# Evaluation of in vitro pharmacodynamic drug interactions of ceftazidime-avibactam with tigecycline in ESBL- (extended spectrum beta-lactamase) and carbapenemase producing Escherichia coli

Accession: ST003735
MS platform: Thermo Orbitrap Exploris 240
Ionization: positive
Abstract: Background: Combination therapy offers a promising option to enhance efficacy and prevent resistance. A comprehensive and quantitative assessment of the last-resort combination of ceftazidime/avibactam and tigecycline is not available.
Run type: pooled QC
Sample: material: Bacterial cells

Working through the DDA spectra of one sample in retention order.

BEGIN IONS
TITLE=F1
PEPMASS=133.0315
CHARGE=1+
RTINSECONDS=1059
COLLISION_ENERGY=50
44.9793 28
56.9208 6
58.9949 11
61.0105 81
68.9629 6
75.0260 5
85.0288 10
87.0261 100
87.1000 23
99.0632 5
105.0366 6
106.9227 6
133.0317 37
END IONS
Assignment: Composition C5H9O2S+; not identified further.
Fragment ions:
44.9793 CHS+ (C4H8O2 lost)
58.9949 C2H3S+ (C3H6O2 lost)
61.0105 C2H5S+ (C3H4O2 lost)
75.0260 C3H7S+ (C2H2O2 lost)
85.0288 C4H5O2+ (CH4S lost)
87.0261 C4H7S+ (CH2O2 lost)
105.0366 C4H9OS+ (CO lost)
133.0317 C5H9O2S+ (precursor)

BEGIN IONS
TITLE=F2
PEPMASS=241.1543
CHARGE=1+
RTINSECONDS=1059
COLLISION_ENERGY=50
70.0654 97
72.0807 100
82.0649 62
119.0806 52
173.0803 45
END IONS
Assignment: Composition C12H21N2O3+; not identified further.
Fragment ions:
70.0654 C4H8N+ (C8H13NO3 lost)
72.0807 C4H10N+ (C8H11NO3 lost)
82.0649 C5H8N+ (C7H13NO3 lost)
119.0806 C4H11N2O2+ (C8H10O lost)

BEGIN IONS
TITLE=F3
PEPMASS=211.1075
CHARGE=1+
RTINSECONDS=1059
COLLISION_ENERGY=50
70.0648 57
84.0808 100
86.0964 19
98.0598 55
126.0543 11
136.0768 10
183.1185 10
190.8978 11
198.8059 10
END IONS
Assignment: Composition C10H15N2O3+; not identified further.
Fragment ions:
70.0648 C4H8N+ (C6H7NO3 lost)
84.0808 C5H10N+ (C5H5NO3 lost)
86.0964 C5H12N+ (C5H3NO3 lost)
98.0598 C5H8NO+ (C5H7NO2 lost)
126.0543 C6H8NO2+ (C4H7NO lost)
